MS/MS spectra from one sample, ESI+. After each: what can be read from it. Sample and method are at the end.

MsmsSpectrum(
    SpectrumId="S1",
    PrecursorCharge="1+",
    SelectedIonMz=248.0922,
    ions={91.0543: (27, "C7H7+ loss of C6H7NO4"), 105.0700: (82, "C8H9+ loss of C5H5NO4"), 117.0698: (7, "C9H9+ loss of C4H5NO4"), 119.0727: 5, 120.0812: (9, "C8H10N+ loss of C5H4O4"), 129.0698: (5, "C10H9+ loss of C3H5NO4"), 132.0808: (37, "C9H10N+ loss of C4H4O4"), 144.0807: (7, "C10H10N+ loss of C3H4O4"), 146.0968: (8, "C10H12N+ loss of C3H2O4"), 156.0805: (17, "C11H10N+ loss of C2H4O4"), 160.0760: (52, "C10H10NO+ loss of C3H4O3"), 162.0921: (7, "C10H12NO+ loss of C3H2O3"), 164.1070: (28, "C10H14NO+ loss of C3O3"), 174.0916: (25, "C11H12NO+ loss of C2H2O3"), 176.0717: (6, "C10H10NO2+ loss of C3H4O2"), 184.0764: (10, "C12H10NO+ loss of CH2O2 + H2O"), 188.0918: 28, 192.1024: (19, "C11H14NO2+ loss of C2O2"), 202.0864: (29, "C12H12NO2+ loss of CH2O2"), 220.0972: (100, "C12H14NO3+ loss of CO"), 230.0808: (8, "C13H12NO3+ loss of H2O"), 248.0927: (31, "C13H14NO4+ (precursor)")}
)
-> The ion is C13H14NO4+. Estimated probability 0.99. tR 6.5 min.

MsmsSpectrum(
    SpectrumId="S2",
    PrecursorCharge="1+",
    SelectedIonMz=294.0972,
    ions={91.0543: (8, "C7H7+"), 105.0697: 3, 117.0698: 3, 120.0808: 4, 129.0701: (4, "C10H9+ loss of C4H7NO6"), 144.0809: (18, "C10H10N+ loss of C4H6O6"), 146.0966: 3, 156.0810: (37, "C11H10N+ loss of C3H6O6"), 160.0760: (13, "C10H10NO+ loss of C4H6O5"), 169.0656: 4, 174.0916: (26, "C11H12NO+ loss of C3H4O5"), 184.0757: (29, "C12H10NO+ loss of C2H6O5"), 190.0867: (8, "C11H12NO2+ loss of C3H4O4"), 192.1014: 3, 202.0866: (100, "C12H12NO2+ loss of C2H4O4"), 206.0815: 3, 212.0705: 3, 220.0978: (28, "C12H14NO3+ loss of C2H2O3"), 230.0816: (82, "C13H12NO3+ loss of CH2O2 + H2O"), 248.0921: (76, "C13H14NO4+ loss of CH2O2"), 276.0864: (12, "C14H14NO5+ loss of H2O"), 294.0962: (10, "C14H16NO6+ (precursor)")}
)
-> The ion is C14H16NO6+. Class: Carboxylic acids and derivatives. Estimated probability 1.00. tR 7.1 min.

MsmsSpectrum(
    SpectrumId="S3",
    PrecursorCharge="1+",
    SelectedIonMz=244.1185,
    ions={82.0654: (9, "C5H8N+ loss of C6H10O5"), 85.0287: (7, "C4H5O2+ loss of C7H13NO3"), 99.0442: 1, 100.0757: 1, 101.0600: (9, "C5H9O2+ loss of C6H9NO3"), 112.0395: (2, "C5H6NO2+ loss of C6H12O3"), 114.0917: (1, "C6H12NO+ loss of C5H6O4"), 116.0711: (1, "C5H10NO2+ loss of C6H8O3"), 127.0388: (3, "C6H7O3+ loss of C5H11NO2"), 128.0709: (4, "C6H10NO2+ loss of C5H8O3"), 138.0914: (1, "C8H12NO+ loss of C3H6O4"), 144.0655: (3, "C6H10NO3+ loss of C5H8O2"), 156.0656: (3, "C7H10NO3+ loss of C4H8O2"), 156.1020: (3, "C8H14NO2+ loss of C3H4O3"), 166.0865: (10, "C9H12NO2+ loss of C2H6O3"), 170.0449: (7, "C7H8NO4+ loss of C4H10O"), 170.1177: (2, "C9H16NO2+ loss of C2H2O3"), 184.0970: (20, "C9H14NO3+ loss of C2H4O2"), 198.1127: (4, "C10H16NO3+ loss of CH2O2"), 212.0919: (11, "C10H14NO4+ loss of CH4O"), 216.1237: (2, "C10H18NO4+ loss of CO"), 244.1183: (100, "C11H18NO5+ (precursor)")}
)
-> The ion is C11H18NO5+. Estimated probability 0.99. tR 7.0 min.

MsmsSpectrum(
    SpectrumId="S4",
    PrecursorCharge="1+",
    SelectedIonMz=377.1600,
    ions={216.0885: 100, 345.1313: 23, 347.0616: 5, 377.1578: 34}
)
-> No confident match or formula. tR 6.7 min.

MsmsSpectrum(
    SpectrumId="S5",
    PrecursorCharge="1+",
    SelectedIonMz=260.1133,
    ions={84.0447: (24, "C4H6NO+ loss of C7H12O5"), 85.0285: (8, "C4H5O2+ loss of C7H13NO4"), 86.0966: (61, "C5H12N+ loss of C6H6O6"), 102.0551: (11, "C4H8NO2+ loss of C7H10O4"), 112.0395: (19, "C5H6NO2+ loss of C6H12O4"), 128.0343: (15, "C5H6NO3+ loss of C6H12O3"), 130.0501: (26, "C5H8NO3+ loss of C6H10O3"), 140.0343: (22, "C6H6NO3+ loss of C5H12O3"), 140.1072: (21, "C8H14NO+ loss of C3H4O5"), 144.1022: (50, "C7H14NO2+ loss of C4H4O4"), 146.0450: (29, "C5H8NO4+ loss of C6H10O2"), 148.0605: (7, "C5H10NO4+ loss of C6H8O2"), 150.0917: (11, "C9H12NO+ loss of C2H6O5"), 158.0451: (26, "C6H8NO4+ loss of C5H10O2"), 158.1179: (7, "C8H16NO2+ loss of C3H2O4"), 168.1021: (26, "C9H14NO2+ loss of C2H4O4"), 178.0863: (7, "C10H12NO2+ loss of CH6O4"), 186.1127: (66, "C9H16NO3+ loss of C2H2O3"), 196.0970: (36, "C10H14NO3+ loss of CH2O2 + H2O"), 214.1076: (100, "C10H16NO4+ loss of CH2O2"), 242.1028: (18, "C11H16NO5+ loss of H2O"), 260.1133: (72, "C11H18NO6+ (precursor)")}
)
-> Ion C11H18NO6+, likely [M+H]+ of C11H17NO6; structure open. Class: Carboxylic acids and derivatives. Estimated probability 0.93. tR 6.8 min.
Ranked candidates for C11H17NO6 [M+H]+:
  CC(C)CC(C(=O)O)N1C(=O)COCC1C(=O)O (in silico) (0.06)
  COC(=O)C1OC1C(=O)NC(CC(C)C)C(=O)O (0.04)
  other (0.90)

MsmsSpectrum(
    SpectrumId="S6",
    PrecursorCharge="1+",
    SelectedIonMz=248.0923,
    ions={91.0546: (5, "C7H7+ loss of C6H7NO4"), 105.0703: (8, "C8H9+ loss of C5H5NO4"), 129.0696: (5, "C10H9+ loss of C3H5NO4"), 132.0810: (48, "C9H10N+ loss of C4H4O4"), 143.0728: 5, 144.0809: (18, "C10H10N+ loss of C3H4O4"), 156.0811: (26, "C11H10N+ loss of C2H4O4"), 160.0760: (15, "C10H10NO+ loss of C3H4O3"), 174.0917: (59, "C11H12NO+ loss of C2H2O3"), 184.0759: (17, "C12H10NO+ loss of CH2O2 + H2O"), 202.0865: (100, "C12H12NO2+ loss of CH2O2"), 220.0977: (15, "C12H14NO3+ loss of CO"), 230.0825: (18, "C13H12NO3+ loss of H2O"), 248.0913: (15, "C13H14NO4+ (precursor)")}
)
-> The ion is C13H14NO4+. Estimated probability 1.00. tR 7.1 min.

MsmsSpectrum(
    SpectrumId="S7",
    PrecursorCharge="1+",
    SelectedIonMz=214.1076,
    ions={84.0445: (8, "C4H6NO+ loss of C6H10O3"), 88.0761: (6, "C4H10NO+ loss of C6H6O3"), 100.0394: (8, "C4H6NO2+ loss of C6H10O2"), 102.0553: (43, "C4H8NO2+ loss of C6H8O2"), 105.0700: (10, "C8H9+ loss of C2H7NO4"), 126.0916: (11, "C7H12NO+ loss of C3H4O3"), 130.0501: (55, "C5H8NO3+ loss of C5H8O"), 130.1229: (25, "C7H16NO+ loss of C3O3"), 131.9296: 9, 140.1071: (10, "C8H14NO+ loss of C2H2O3"), 141.0004: 43, 142.0503: (7, "C6H8NO3+ loss of C4H8O"), 144.0658: (8, "C6H10NO3+ loss of C4H6O"), 146.0450: (46, "C5H8NO4+ loss of C5H8"), 149.9409: 11, 158.0274: 26, 158.0449: (24, "C6H8NO4+ loss of C4H8"), 158.1182: (22, "C8H16NO2+ loss of C2O2"), 168.1018: (36, "C9H14NO2+ loss of CH2O2"), 186.1126: (100, "C9H16NO3+ loss of CO"), 196.0953: 63, 214.1067: (54, "C10H16NO4+ (precursor)")}
)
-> The ion is C10H16NO4+. Estimated probability 0.99. Possibly an in-source product of S5. tR 6.8 min.

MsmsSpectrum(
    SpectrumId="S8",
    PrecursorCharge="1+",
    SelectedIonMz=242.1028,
    ions={128.0343: (22, "C5H6NO3+ loss of C6H10O2"), 131.9743: 3, 159.9693: 6, 182.0815: (100, "C9H12NO3+ loss of C2H4O2"), 196.0965: 3, 210.0763: (79, "C10H12NO4+ loss of CH4O"), 242.1030: (50, "C11H16NO5+ (precursor)")}
)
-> Ion C11H16NO5+, likely [M+H]+ of C11H15NO5; structure open. Estimated probability 0.92. tR 7.1 min.

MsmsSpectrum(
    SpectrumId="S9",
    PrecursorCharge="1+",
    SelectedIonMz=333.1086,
    ions={181.0762: (6, "C12H9N2+ loss of C4H8O6"), 182.0848: 8, 183.0923: 2, 195.0916: (10, "C13H11N2+ loss of C3H6O6"), 196.0757: (5, "C13H10NO+ loss of C3H7NO5"), 199.0869: (7, "C12H11N2O+ loss of C4H6O5"), 213.1029: (5, "C13H13N2O+ loss of C3H4O5"), 223.0868: (19, "C14H11N2O+ loss of C2H6O5"), 241.0978: (15, "C14H13N2O2+ loss of C2H4O4"), 251.0814: (10, "C15H11N2O2+ loss of CH6O4"), 269.0923: (100, "C15H13N2O3+ loss of CH2O2 + H2O"), 287.1025: (36, "C15H15N2O4+ loss of CH2O2"), 315.0974: (40, "C16H15N2O5+ loss of H2O"), 333.1089: (2, "C16H17N2O6+ (precursor)")}
)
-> Ion C16H17N2O6+, likely [M+H]+ of C16H16N2O6; structure open. Estimated probability 0.99. tR 6.8 min.
Ranked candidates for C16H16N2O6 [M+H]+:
  O=C(O)CCC1(C(=O)O)NC(C(=O)O)Cc2c1[nH]c1ccccc21 (0.23)
  Nc1ccc(-c2ccc(N)c(OCC(=O)O)c2)cc1OCC(=O)O (0.17)
  Nc1ccc(-c2ccc(N)c(C(O)C(=O)O)c2)cc1C(O)C(=O)O (0.10)
  other (0.50)

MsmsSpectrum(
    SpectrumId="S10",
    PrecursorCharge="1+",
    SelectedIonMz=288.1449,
    ions={98.0602: (68, "C5H8NO+ loss of C8H14O5"), 100.0396: 4, 112.1121: 3, 122.0966: (9, "C8H12N+ loss of C5H10O6"), 140.1071: (11, "C8H14NO+ loss of C5H8O5"), 142.1229: (56, "C8H16NO+ loss of C5H6O5"), 150.0917: 4, 154.1228: (46, "C9H16NO+ loss of C4H6O5"), 168.1017: (15, "C9H14NO2+ loss of C4H8O4"), 172.1334: (8, "C9H18NO2+ loss of C4H4O4"), 182.1176: (20, "C10H16NO2+ loss of C3H6O4"), 186.1489: (15, "C10H20NO2+ loss of C3H2O4"), 196.0977: (10, "C10H14NO3+ loss of C3H8O3"), 200.1282: (100, "C10H18NO3+ loss of C3H4O3"), 201.1357: 8, 202.1434: 4, 210.1125: (39, "C11H16NO3+ loss of C2H6O3"), 214.1437: (10, "C11H20NO3+ loss of C2H2O3"), 228.1233: (44, "C11H18NO4+ loss of C2H4O2"), 242.1387: (19, "C12H20NO4+ loss of CH2O2"), 260.1496: (9, "C12H22NO5+ loss of CO"), 270.1333: (7, "C13H20NO5+ loss of H2O")}
)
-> The ion is C13H22NO6+. Class: Carboxylic acids and derivatives. Estimated probability 1.00. tR 7.1 min.

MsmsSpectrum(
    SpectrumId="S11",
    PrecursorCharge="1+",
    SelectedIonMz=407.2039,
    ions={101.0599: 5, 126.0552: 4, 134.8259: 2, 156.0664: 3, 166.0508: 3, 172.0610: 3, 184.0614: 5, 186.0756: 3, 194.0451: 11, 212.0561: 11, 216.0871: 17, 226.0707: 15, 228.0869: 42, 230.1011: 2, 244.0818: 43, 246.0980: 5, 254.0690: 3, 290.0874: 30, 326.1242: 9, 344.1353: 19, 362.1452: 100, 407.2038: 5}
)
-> Not annotated. tR 7.0 min.

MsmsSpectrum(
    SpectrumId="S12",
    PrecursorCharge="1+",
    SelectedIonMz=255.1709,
    ions={96.0444: (6, "C5H6NO+ loss of C8H17NO2"), 112.1122: (6, "C7H14N+ loss of C6H9NO3"), 130.1228: (100, "C7H16NO+ loss of C6H7NO2"), 140.1070: (7, "C8H14NO+ loss of C5H9NO2"), 153.0299: 5, 166.1105: 2, 166.1232: (7, "C10H16NO+ loss of C3H7NO2"), 209.1285: (5, "C11H17N2O2+ loss of C2H6O"), 209.1653: (12, "C12H21N2O+ loss of CH2O2"), 227.1759: (5, "C12H23N2O2+ loss of CO"), 237.1601: (24, "C13H21N2O2+ loss of H2O"), 255.1707: (66, "C13H23N2O3+ (precursor)")}
)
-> Ion C13H23N2O3+, likely [M+H]+ of C13H22N2O3; structure open. Class: Carboxylic acids and derivatives. Estimated probability 0.77. tR 6.9 min.

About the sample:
Sample origin: Fusarium culmorum and Serratia plymuthica
Instrument: Q-Exactive
Preparation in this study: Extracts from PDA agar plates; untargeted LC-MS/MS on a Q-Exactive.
Medium: PDA agar
Treatment: co-culture interaction zone
Dataset: Fusarium - Serratia Interaction
Tags: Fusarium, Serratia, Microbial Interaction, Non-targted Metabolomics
